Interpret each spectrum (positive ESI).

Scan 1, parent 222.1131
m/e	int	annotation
58.0656	51	C3H8N+ (C9H8O3 lost)
59.0735	4
60.0813	5	C3H10N+ (C9H6O3 lost)
73.0287	5	C3H5O2+ (C9H11NO lost)
79.0545	5	C6H7+ (C6H9NO3 lost)
81.0700	6	C6H9+ (C6H7NO3 lost)
91.0543	17	C7H7+ (C5H9NO3 lost)
91.8920	4
93.0700	20	C7H9+ (C5H7NO3 lost)
95.0856	7	C7H11+ (C5H5NO3 lost)
109.1013	5	C8H13+ (C4H3NO3 lost)
113.9639	12
119.0494	51	C8H7O+ (C4H9NO2 lost)
120.0528	5
121.0652	13	C8H9O+ (C4H7NO2 lost)
121.1014	5	C9H13+ (C3H3NO3 lost)
135.0444	13	C8H7O2+ (C4H9NO lost)
141.9588	14
145.1017	4	C11H13+ (CH3NO3 lost)
159.9690	12
163.0390	12	C9H7O3+ (C3H9N lost)
165.0548	23	C9H9O3+ (C3H7N lost)
177.1642	4
178.1230	42	C11H16NO+ (CO2 lost)
179.1263	5
182.0095	4
200.9729	5
222.1127	100	C12H16NO3+ (precursor)
Annotation: The ion is C12H16NO3+. Estimated probability 1.00. It comes off at 258 s.

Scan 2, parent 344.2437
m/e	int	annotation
55.0548	2
69.0702	2
81.0700	4	C6H9+
83.0857	3
89.0598	3
93.0700	4
95.0857	8	C7H11+
97.1013	3
99.0441	2
107.0857	3
109.1014	5	C8H13+
119.0858	3
121.1013	3
123.0809	2
125.0964	2
133.0864	2
133.1014	2
135.1171	2
151.1118	2
167.1070	2
183.1748	3
240.2323	100	C15H30NO+ (C3H4O4 lost)
241.2357	30
263.2007	9	C17H27O2+ (CH7NO3 lost)
273.1855	3
291.1955	9	C18H27O3+ (2 H2O + NH3 lost)
300.1961	16
301.1997	4
Annotation: The ion is C18H34NO5+. Estimated probability 0.93. It comes off at 254 s.

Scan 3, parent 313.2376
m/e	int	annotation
57.0704	17	C4H9+
67.0546	30	C5H7+
69.0703	20	C5H9+
81.0701	49	C6H9+
83.0857	20	C6H11+
85.1013	36	C6H13+
93.0699	32	C7H9+
95.0855	49	C7H11+
97.0650	18	C6H9O+
97.1013	12	C7H13+
99.0805	14	C6H11O+
105.0337	12	C7H5O+
107.0858	19	C8H11+
109.1015	22	C8H13+
113.0964	23	C7H13O+
119.0858	14	C9H11+ (C9H22O4 lost)
121.1013	25	C9H13+ (C9H20O4 lost)
123.0267	55
123.0808	20	C8H11O+ (C10H22O3 lost)
123.1169	14	C9H15+ (C9H18O4 lost)
125.0962	21	C8H13O+ (C10H20O3 lost)
133.1017	16	C10H13+ (C8H20O4 lost)
147.1171	12	C11H15+ (C7H18O4 lost)
149.0599	100	C9H9O2+ (C9H24O2 lost)
167.0857	23
277.1789	14
277.2160	38	C18H29O2+ (2 H2O lost)
295.2266	22	C18H31O3+ (H2O lost)
Annotation: The ion is C18H33O4+. Estimated probability 1.00. It comes off at 269 s.

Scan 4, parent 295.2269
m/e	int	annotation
67.0546	36	C5H7+
69.0702	16	C5H9+
71.0859	27	C5H11+
79.0545	16	C6H7+
81.0701	43	C6H9+
83.0857	19	C6H11+
90.9768	20
93.0699	24	C7H9+
95.0856	42	C7H11+
97.1014	13	C7H13+ (C11H18O3 lost)
101.0598	15	C5H9O2+ (C13H22O lost)
107.0857	29	C8H11+ (C10H20O3 lost)
109.0649	15	C7H9O+ (C11H22O2 lost)
109.1014	23	C8H13+ (C10H18O3 lost)
111.0806	13	C7H11O+ (C11H20O2 lost)
119.0859	18	C9H11+ (C9H20O3 lost)
121.1015	27	C9H13+ (C9H18O3 lost)
123.0807	24	C8H11O+ (C10H20O2 lost)
133.1014	19	C10H13+ (C8H18O3 lost)
137.0967	17	C9H13O+ (C9H18O2 lost)
145.1015	14	C11H13+ (C7H18O3 lost)
147.1169	14	C11H15+ (C7H16O3 lost)
151.1121	20	C10H15O+ (C8H16O2 lost)
165.1275	17	C11H17O+ (C7H14O2 lost)
171.1381	100	C10H19O2+ (C8H12O lost)
172.1415	27
277.2163	58	C18H29O2+ (H2O lost)
295.2267	49	C18H31O3+ (precursor)
Annotation: The ion is C18H31O3+. Estimated probability 1.00. It comes off at 246 s.

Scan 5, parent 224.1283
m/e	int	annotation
58.0656	14	C3H8N+ (C9H10O3 lost)
60.0812	8	C3H10N+ (C9H8O3 lost)
73.0399	5
79.0545	11	C6H7+ (C6H11NO3 lost)
91.0543	17	C7H7+ (C5H11NO3 lost)
93.0700	31	C7H9+ (C5H9NO3 lost)
95.0856	9	C7H11+ (C5H7NO3 lost)
107.0857	3	C8H11+ (C4H7NO3 lost)
109.1014	10	C8H13+ (C4H5NO3 lost)
113.0711	5
113.9639	21
119.0493	5	C8H7O+ (C4H11NO2 lost)
120.0527	3
121.0651	20	C8H9O+ (C4H9NO2 lost)
121.1014	3	C9H13+ (C3H5NO3 lost)
123.1170	6	C9H15+ (C3H3NO3 lost)
137.9647	3
141.1026	5
141.9589	23
149.0235	7
155.9747	6
159.9693	11
165.0549	39	C9H9O3+ (C3H9N lost)
165.1642	7
179.1265	4
182.1907	13
200.9731	7
224.1283	100	C12H18NO3+ (precursor)
Annotation: The ion is C12H18NO3+. Estimated probability 1.00. It comes off at 269 s.

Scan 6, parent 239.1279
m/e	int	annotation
57.0340	5	C3H5O+ (C10H14O3 lost)
59.0496	87	C3H7O+ (C10H12O3 lost)
60.0530	3
105.0336	100	C7H5O+ (C6H14O3 lost)
106.0370	8
117.0912	3
123.0443	2
163.0755	92	C10H11O2+ (C3H8O2 lost)
164.0789	11
Annotation: C13H19O4+; most likely C13H18O4 as [M+H]+. No structure assigned. Estimated probability 0.99. It comes off at 237 s.
Candidates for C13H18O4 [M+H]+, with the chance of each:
  1-(1-hydroxypropan-2-yloxy)propan-2-yl benzoate, CC(CO)OCC(C)OC(=O)c1ccccc1 (5%)
  3-(3-hydroxypropoxy)propyl benzoate, O=C(OCCCOCCCO)c1ccccc1 (4%)
  1-(2-hydroxypropoxy)propan-2-yl benzoate, CC(O)COCC(C)OC(=O)c1ccccc1 (3%)
  something else (88%)

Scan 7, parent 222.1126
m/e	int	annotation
58.0656	64	C3H8N+ (C9H8O3 lost)
59.0734	6
60.0812	6	C3H10N+ (C9H6O3 lost)
73.0287	7	C3H5O2+ (C9H11NO lost)
79.0545	7	C6H7+ (C6H9NO3 lost)
81.0700	12	C6H9+ (C6H7NO3 lost)
91.0543	25	C7H7+ (C5H9NO3 lost)
93.0700	21	C7H9+ (C5H7NO3 lost)
95.0857	12	C7H11+ (C5H5NO3 lost)
107.0857	7	C8H11+ (C4H5NO3 lost)
109.1013	5	C8H13+ (C4H3NO3 lost)
113.9640	13
119.0494	53	C8H7O+ (C4H9NO2 lost)
119.0859	5	C9H11+ (C3H5NO3 lost)
121.0650	12	C8H9O+ (C4H7NO2 lost)
123.0807	6	C8H11O+ (C4H5NO2 lost)
135.0444	13	C8H7O2+ (C4H9NO lost)
141.9590	16
147.1169	9	C11H15+ (CHNO3 lost)
155.9749	5
159.9694	7
163.0392	14	C9H7O3+ (C3H9N lost)
165.0549	17	C9H9O3+ (C3H7N lost)
165.0913	7	C10H13O2+ (C2H3NO lost)
178.1229	49	C11H16NO+ (CO2 lost)
187.1484	9
200.9729	6
222.1126	100	C12H16NO3+ (precursor)
Annotation: The ion is C12H16NO3+. Estimated probability 1.00. It comes off at 246 s.

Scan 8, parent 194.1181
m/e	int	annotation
58.0656	19	C3H8N+ (C8H8O2 lost)
60.0448	3	C2H6NO+ (C9H10O lost)
69.0702	2	C5H9+ (C6H7NO2 lost)
73.0287	6	C3H5O2+ (C8H11N lost)
79.0543	2	C6H7+ (C5H9NO2 lost)
89.0598	35
91.8903	3
91.8927	3
93.0700	4	C7H9+ (C4H7NO2 lost)
95.0856	2	C7H11+ (C4H5NO2 lost)
107.0857	4	C8H11+ (C3H5NO2 lost)
109.9589	4
121.1012	3	C9H13+ (C2H3NO2 lost)
125.9645	3
126.9722	2
130.0170	5
131.9510	4
133.0862	9
135.0443	41	C8H7O2+ (C3H9N lost)
135.1171	19	C10H15+ (CHNO2 lost)
137.0963	5	C9H13O+ (C2H3NO lost)
140.0793	2
149.0600	4	C9H9O2+ (C2H7N lost)
150.1278	3	C10H16N+ (CO2 lost)
159.1173	2
170.0711	2
172.9781	3
194.1180	100	C11H16NO2+ (precursor)
Annotation: The ion is C11H16NO2+. Estimated probability 0.99. It comes off at 263 s.
Candidates, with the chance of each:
  (3-carboxyphenyl)methyl-trimethylazanium, C[N+](C)(C)Cc1cccc(C(=O)O)c1 as [M]+ (22%)
  (4-carboxyphenyl)methyl-trimethylazanium, C[N+](C)(C)Cc1ccc(C(=O)O)cc1 as [M]+ (17%)
  1,3-Benzodioxolylbutanamine, CCC(N)Cc1ccc2c(c1)OCO2 as [M+H]+ (11%)
  C[N+](C)(C)CC(=O)c1ccc(O)cc1 as [M]+ (in silico) (3%)
  something else (47%)

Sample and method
Source: Homo sapiens
Acquired on: Q Exactive
Study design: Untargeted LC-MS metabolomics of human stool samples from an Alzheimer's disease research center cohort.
This injection: material: stool
Study: U19 Stanford ADRC Samples
Tags: metabolomics, stool samples
